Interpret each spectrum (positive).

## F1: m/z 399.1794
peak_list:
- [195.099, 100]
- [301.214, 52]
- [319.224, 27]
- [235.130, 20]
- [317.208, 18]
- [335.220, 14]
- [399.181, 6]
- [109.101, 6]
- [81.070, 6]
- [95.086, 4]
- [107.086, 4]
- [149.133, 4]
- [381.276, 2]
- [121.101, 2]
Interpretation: Main product ions: 301.214 C18H30NaO2+, 195.099 C9H16NaO3+. C18H32NaO6S+; most likely C18H32O6S as [M+Na]+. No structure assigned. Confidence 0.93. It comes off at 5.0 min.

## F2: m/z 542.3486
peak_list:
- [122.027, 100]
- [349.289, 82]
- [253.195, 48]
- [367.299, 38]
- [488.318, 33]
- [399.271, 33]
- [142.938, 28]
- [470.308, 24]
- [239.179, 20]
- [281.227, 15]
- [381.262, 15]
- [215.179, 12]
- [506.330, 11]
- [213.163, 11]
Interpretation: Peaks explained: 349.289 C26H37+, 122.027 C3H8NO2S+. C29H52NO6S+; most likely C29H51NO6S as [M+H]+. No structure assigned. Likely class: Steroids and steroid derivatives. Confidence 0.98. It comes off at 4.7 min.

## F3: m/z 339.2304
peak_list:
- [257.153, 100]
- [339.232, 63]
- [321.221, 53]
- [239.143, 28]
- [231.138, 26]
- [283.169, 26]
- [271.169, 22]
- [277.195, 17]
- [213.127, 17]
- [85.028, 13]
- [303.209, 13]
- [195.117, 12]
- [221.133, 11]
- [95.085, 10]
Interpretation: Peaks explained: 321.221 C23H29O+, 257.153 C17H21O2+. Ion formula probably C23H31O2+. Confidence 0.81. It comes off at 4.8 min.

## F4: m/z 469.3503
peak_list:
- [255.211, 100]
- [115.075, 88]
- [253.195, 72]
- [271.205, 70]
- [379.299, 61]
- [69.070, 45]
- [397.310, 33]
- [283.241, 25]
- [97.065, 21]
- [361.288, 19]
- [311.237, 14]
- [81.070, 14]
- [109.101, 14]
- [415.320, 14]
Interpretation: Fragment formulas: 379.299 C27H39O+, 255.211 C19H27+, 253.195 C19H25+, 115.075 C6H11O2+. C27H49O6+; most likely C27H48O6 as [M+H]+. No structure assigned. Likely class: Steroids and steroid derivatives. Confidence 0.96. It comes off at 4.7 min.

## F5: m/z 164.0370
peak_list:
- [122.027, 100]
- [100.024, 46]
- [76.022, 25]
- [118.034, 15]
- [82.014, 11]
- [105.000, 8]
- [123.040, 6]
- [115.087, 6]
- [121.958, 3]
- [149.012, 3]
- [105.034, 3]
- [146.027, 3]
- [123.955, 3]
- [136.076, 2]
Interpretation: Neutral formula C5H9NO3S ([M+H]+); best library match N-acetyl-l-cysteine, SMILES CC(=O)NC(CS)C(=O)O. It comes off at 4.6 min.

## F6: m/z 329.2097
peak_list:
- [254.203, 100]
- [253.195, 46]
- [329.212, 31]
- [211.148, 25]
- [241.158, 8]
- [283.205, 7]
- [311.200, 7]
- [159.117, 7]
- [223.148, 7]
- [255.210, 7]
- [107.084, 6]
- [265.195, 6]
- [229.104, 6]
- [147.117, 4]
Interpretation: Assigned ions: 253.195 C19H25+, 211.148 C16H19+. The ion is C21H29O3+. Confidence 1.00. It comes off at 4.6 min.

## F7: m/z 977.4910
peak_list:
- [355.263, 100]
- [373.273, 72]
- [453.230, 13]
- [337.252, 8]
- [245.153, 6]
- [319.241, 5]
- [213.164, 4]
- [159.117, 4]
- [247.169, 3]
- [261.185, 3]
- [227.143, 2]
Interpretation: Assigned ions: 453.230 C24H37O6S+, 373.273 C24H37O3+, 355.263 C24H35O2+. The ion is C48H81O16S2+. Likely class: Steroids and steroid derivatives. Confidence 1.00. It comes off at 4.9 min.
Ranked candidates for C24H40O8S [2M+H]+: Cholic acid 3-sulfate, CC(CCC(=O)O)C1CCC2C3C(O)CC4CC(OS(=O)(=O)O)CCC4(C)C3CC(O)C12C, p=0.13 | something else, p=0.87

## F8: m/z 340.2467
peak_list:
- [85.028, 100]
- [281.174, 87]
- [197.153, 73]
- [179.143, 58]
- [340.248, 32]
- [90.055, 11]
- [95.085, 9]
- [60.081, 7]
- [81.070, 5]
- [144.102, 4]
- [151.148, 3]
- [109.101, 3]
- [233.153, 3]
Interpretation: Peaks explained: 281.174 C16H25O4+, 85.028 C4H5O2+. [M+H]+ of CAR 12:2, C19H33NO4 (rule-based lipid annotation). It comes off at 5.1 min.

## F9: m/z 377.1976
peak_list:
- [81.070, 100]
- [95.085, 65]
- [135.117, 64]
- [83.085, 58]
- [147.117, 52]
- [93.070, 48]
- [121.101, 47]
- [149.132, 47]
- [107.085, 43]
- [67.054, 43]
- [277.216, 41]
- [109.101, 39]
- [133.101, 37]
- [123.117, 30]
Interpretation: The ion is C18H33O6S+. This ion alone may not settle the call. Confidence 0.94. It comes off at 5.0 min.

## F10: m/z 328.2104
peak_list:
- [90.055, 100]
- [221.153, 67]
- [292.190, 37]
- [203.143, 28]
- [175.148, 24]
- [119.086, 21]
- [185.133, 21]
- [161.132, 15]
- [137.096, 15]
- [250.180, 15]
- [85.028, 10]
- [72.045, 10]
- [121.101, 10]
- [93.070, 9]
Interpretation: Peaks explained: 292.190 C17H26NO3+, 221.153 C14H21O2+, 90.055 C3H8NO2+. The ion is C17H30NO5+. Confidence 1.00. It comes off at 4.9 min.

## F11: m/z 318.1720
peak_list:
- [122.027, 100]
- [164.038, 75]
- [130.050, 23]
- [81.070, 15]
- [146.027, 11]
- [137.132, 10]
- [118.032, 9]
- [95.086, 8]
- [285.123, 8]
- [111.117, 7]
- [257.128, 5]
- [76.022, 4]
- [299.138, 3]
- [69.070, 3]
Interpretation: Assigned ions: 164.038 C5H10NO3S+, 146.027 C5H8NO2S+, 137.132 C10H17+, 130.050 C5H8NO3+, 122.027 C3H8NO2S+, 81.070 C6H9+. C15H28NO4S+; most likely C15H27NO4S as [M+H]+. No structure assigned. Confidence 0.96. It comes off at 4.6 min.

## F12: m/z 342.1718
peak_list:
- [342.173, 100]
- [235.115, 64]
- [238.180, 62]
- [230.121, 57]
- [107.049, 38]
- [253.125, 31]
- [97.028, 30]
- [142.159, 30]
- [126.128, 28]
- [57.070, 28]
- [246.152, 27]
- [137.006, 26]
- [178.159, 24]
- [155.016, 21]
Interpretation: Peaks explained: 253.125 C14H21O2S+, 238.180 C14H24NO2+, 235.115 C14H19OS+, 230.121 C11H20NO2S+, 107.049 C7H7O+, 97.028 C5H5O2+. C17H28NO4S+; most likely C17H27NO4S as [M+H]+. No structure assigned. Confidence 0.91. It comes off at 4.8 min.

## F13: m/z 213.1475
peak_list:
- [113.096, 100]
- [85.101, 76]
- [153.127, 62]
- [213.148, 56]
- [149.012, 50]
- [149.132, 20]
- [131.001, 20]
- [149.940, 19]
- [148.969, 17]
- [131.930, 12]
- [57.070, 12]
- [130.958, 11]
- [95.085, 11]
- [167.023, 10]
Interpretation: Peaks explained: 113.096 C7H13O+, 85.101 C6H13+. The ion is C12H21O3+. Confidence 0.99. It comes off at 5.0 min.

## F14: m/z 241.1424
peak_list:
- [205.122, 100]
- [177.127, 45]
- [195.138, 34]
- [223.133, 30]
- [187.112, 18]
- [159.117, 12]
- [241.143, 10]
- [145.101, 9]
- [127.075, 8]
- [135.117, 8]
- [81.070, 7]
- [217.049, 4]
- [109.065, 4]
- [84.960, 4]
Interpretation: Fragments: 205.122 C13H17O2+, 177.127 C12H17O+. C13H21O4+; most likely C13H20O4 as [M+H]+. No structure assigned. Confidence 0.73. It comes off at 4.9 min.

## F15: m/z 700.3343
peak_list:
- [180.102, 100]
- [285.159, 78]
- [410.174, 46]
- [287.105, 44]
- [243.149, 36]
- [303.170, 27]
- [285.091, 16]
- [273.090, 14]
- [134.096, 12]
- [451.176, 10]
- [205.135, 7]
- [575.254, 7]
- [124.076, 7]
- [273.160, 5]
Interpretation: Assigned ions: 451.176 C26H27O7+, 410.174 C19H28N3O5S+, 303.170 C17H23N2O3+, 243.149 C15H19N2O+, 180.102 C10H14NO2+, 134.096 C9H12N+. C35H50N5O8S+; most likely C35H49N5O8S as [M+H]+. No structure assigned. Confidence 0.92. It comes off at 4.6 min.
Ranked candidates for C35H49N5O8S [M+H]+: CCC1=C(C)C(Cc2[nH]c(Cc3[nH]c(CC4NC(=O)C(C)=C4CC)c(C)c3CCC(=O)O)c(CCC(=O)NCCS(=O)(=O)O)c2C)NC1=O (in silico), p=0.06 | CCC1=C(C)C(Cc2[nH]c(Cc3[nH]c(CC4NC(=O)C(C)=C4CC)c(C)c3CCC(=O)NCCS(=O)(=O)O)c(CCC(=O)O)c2C)NC1=O (in silico), p=0.05 | something else, p=0.89

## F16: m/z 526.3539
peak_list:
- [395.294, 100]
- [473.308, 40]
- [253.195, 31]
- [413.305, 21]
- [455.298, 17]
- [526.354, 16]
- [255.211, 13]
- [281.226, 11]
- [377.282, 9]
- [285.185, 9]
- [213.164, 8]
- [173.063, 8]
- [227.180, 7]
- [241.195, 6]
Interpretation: Main product ions: 473.308 C29H45O3S+, 395.294 C27H39O2+. Best formula C29H51NO5S as [M+H]+; not identified further. It comes off at 4.8 min.

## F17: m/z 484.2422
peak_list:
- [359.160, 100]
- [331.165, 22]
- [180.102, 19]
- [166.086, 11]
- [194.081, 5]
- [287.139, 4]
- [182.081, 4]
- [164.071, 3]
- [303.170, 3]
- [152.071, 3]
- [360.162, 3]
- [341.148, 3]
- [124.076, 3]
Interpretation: Main product ions: 359.160 C19H23N2O5+, 331.165 C18H23N2O4+, 180.102 C10H14NO2+. C26H34N3O6+; most likely C26H33N3O6 as [M+H]+. No structure assigned. Likely class: Tetrapyrroles and derivatives. Confidence 0.94. It comes off at 4.7 min.

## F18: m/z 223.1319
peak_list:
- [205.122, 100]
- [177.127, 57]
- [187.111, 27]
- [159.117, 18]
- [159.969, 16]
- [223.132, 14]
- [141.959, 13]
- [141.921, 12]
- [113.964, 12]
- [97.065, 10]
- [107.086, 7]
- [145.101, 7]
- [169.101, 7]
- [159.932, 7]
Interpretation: Main product ions: 205.122 C13H17O2+, 177.127 C12H17O+. The ion is C13H19O3+. Confidence 1.00. Possibly an in-source product of F14. It comes off at 4.9 min.

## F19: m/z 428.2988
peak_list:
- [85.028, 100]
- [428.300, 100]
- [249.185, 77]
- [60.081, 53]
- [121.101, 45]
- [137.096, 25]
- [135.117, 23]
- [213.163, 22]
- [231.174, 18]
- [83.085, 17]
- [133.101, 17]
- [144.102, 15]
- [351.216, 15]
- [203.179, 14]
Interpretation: Fragments: 249.185 C16H25O2+, 85.028 C4H5O2+, 60.081 C3H10N+. Lipid: CAR 16:2;O2 (C23H41NO6, [M+H]+). It comes off at 4.9 min.

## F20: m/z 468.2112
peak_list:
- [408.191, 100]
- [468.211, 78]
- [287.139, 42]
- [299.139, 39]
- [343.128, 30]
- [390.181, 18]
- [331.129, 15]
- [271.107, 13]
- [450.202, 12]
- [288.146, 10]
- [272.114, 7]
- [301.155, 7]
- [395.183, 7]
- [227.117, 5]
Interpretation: Main product ions: 408.191 C23H26N3O4+, 390.181 C23H24N3O3+, 343.128 C18H19N2O5+, 331.129 C17H19N2O5+, 299.139 C17H19N2O3+, 287.139 C16H19N2O3+. The ion is C25H30N3O6+. Confidence 0.99. It comes off at 4.8 min.

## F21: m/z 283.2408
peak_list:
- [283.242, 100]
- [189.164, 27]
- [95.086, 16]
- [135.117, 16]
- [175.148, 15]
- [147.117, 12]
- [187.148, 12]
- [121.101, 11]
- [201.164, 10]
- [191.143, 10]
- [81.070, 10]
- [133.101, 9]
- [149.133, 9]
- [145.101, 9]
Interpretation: Peaks explained: 189.164 C14H21+, 187.148 C14H19+, 175.148 C13H19+, 147.117 C11H15+, 135.117 C10H15+, 95.086 C7H11+. The ion is C21H31+. Confidence 0.95. It comes off at 4.9 min.
Ranked candidates for C21H34O2 [M+H-2H2O]+: C=CC1CCC2C3C(O)CC4CC(O)CCC4(C)C3CCC12C, p=0.13 | C=CC1CCC2C3CCC4CC(O)CCC4(C)C3CC(O)C12C, p=0.09 | something else, p=0.78

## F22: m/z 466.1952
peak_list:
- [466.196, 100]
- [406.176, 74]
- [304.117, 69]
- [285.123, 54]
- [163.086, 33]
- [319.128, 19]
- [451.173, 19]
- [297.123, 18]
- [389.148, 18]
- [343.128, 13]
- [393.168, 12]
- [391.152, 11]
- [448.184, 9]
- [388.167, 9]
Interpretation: Fragments: 406.176 C23H24N3O4+, 304.117 C16H18NO5+, 285.123 C16H17N2O3+, 163.086 C9H11N2O+. C25H28N3O6+; most likely C25H27N3O6 as [M+H]+. No structure assigned. Confidence 0.96. It comes off at 4.8 min.
Ranked candidates for C25H27N3O6 [M+H]+: Uroerythrin, C=CC1=C(C)C(=O)N=C1C=c1[nH]c(=Cc2[nH]c(O)c(C)c2CCC(=O)O)c(CCC(=O)O)c1C, p=0.29 | C=CC1=C(C)C(=Cc2[nH]c(C=C3NC(=O)C(C)=C3CCC(=O)O)c(CCC(=O)O)c2C)NC1=O, p=0.25 | something else, p=0.46

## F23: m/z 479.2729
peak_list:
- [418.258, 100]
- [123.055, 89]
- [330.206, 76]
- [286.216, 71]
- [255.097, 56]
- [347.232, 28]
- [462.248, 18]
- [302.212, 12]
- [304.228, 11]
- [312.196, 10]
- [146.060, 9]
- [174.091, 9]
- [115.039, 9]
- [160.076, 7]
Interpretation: The ion is C25H39N2O7+. Confidence 0.92. It comes off at 5.1 min.

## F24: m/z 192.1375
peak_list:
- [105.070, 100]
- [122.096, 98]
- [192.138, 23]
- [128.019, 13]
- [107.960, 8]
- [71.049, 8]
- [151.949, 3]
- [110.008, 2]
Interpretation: Peaks explained: 122.096 C8H12N+, 105.070 C8H9+. C12H18NO+; most likely C12H17NO as [M+H]+. No structure assigned. Confidence 0.95. It comes off at 4.9 min.
Ranked candidates for C12H17NO [M+H]+: N-Phenethylisobutyramide, CC(C)C(=O)NCCc1ccccc1, p=0.30 | C4 0 N-Acyl 2-phenylethylamine, CCCC(=O)NCCc1ccccc1, p=0.17 | something else, p=0.53

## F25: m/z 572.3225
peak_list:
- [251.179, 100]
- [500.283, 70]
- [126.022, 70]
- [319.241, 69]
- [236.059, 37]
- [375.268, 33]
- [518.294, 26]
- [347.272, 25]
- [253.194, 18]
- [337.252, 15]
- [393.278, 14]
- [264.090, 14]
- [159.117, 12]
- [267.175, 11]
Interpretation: Main product ions: 500.283 C29H42NO4S+, 251.179 C19H23+. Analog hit: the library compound | CC(CCC(O)C(C)C(=O)NCCS(=O)(=O)O)C1CCC2C3C(O)CC4CC(O)CCC4(C)C3CC(O)C12C | [M+H]+ | delta -2.0157 | -H2. So [M+H]+ of C29H49NO8S. The formula is firmer than the structure. It comes off at 4.9 min.

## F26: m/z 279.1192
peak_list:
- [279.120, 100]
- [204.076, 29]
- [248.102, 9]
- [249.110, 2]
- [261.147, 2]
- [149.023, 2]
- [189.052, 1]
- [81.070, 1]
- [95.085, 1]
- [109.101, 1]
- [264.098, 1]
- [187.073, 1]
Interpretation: Assigned ions: 249.110 C12H18NaO4+, 189.052 C9H10NaO3+, 149.023 C8H5O3+, 95.085 C7H11+, 81.070 C6H9+. C13H20NaO5+; most likely C13H20O5 as [M+Na]+. No structure assigned. Confidence 0.95. It comes off at 4.6 min.
Ranked candidates for C13H20O5 [M+Na]+: 2-[4-(3-Hydroxypropyl)-2-methoxyphenoxy]-1,3-propanediol, COc1cc(CCCO)ccc1OC(CO)CO, p=0.29 | something else, p=0.71

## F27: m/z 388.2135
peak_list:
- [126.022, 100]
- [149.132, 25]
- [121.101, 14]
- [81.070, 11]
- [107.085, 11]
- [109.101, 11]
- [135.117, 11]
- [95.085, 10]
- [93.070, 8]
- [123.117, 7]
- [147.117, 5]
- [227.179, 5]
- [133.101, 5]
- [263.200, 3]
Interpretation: Fragments: 149.132 C11H17+, 126.022 C2H8NO3S+. C19H34NO5S+; most likely C19H33NO5S as [M+H]+. No structure assigned. Confidence 0.70. It comes off at 4.7 min.
Ranked candidates for C19H33NO5S [M+H]+: CC(=CCCC(C)=CCNCCS(=O)(=O)O)CCC=C(C)CCC(=O)O (in silico), p=0.13 | something else, p=0.87

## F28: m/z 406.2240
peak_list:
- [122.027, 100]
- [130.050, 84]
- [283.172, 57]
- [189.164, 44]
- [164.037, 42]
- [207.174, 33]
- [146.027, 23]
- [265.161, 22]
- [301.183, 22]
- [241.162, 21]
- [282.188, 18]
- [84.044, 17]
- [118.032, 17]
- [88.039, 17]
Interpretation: Fragments: 283.172 C16H27O2S+, 189.164 C14H21+, 130.050 C5H8NO3+, 122.027 C3H8NO2S+. The ion is C19H36NO6S+. Confidence 0.97. It comes off at 4.8 min.

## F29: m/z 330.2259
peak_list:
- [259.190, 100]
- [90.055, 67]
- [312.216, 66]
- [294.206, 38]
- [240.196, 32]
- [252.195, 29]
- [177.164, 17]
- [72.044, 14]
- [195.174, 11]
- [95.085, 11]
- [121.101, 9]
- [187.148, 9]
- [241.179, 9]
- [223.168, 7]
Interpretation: Fragment formulas: 259.190 C14H27O4+, 90.055 C3H8NO2+. C17H32NO5+; most likely C17H31NO5 as [M+H]+. No structure assigned. Confidence 1.00. It comes off at 5.1 min.
Ranked candidates for C17H31NO5 [M+H]+: O=C(O)CCCCCCCCCCCCC(=O)NCCC(=O)O (in silico), p=0.21 | something else, p=0.79

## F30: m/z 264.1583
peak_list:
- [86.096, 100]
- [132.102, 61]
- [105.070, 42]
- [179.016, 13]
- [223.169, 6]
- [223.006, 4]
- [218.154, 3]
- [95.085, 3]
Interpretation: Main product ions: 132.102 C6H14NO2+, 105.070 C8H9+, 86.096 C5H12N+. C15H22NO3+; most likely C15H21NO3 as [M+H]+. No structure assigned. Confidence 0.98. It comes off at 5.2 min.

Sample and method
Sample origin: Panthera pardus
Mass spectrometer: Q Exactive
Study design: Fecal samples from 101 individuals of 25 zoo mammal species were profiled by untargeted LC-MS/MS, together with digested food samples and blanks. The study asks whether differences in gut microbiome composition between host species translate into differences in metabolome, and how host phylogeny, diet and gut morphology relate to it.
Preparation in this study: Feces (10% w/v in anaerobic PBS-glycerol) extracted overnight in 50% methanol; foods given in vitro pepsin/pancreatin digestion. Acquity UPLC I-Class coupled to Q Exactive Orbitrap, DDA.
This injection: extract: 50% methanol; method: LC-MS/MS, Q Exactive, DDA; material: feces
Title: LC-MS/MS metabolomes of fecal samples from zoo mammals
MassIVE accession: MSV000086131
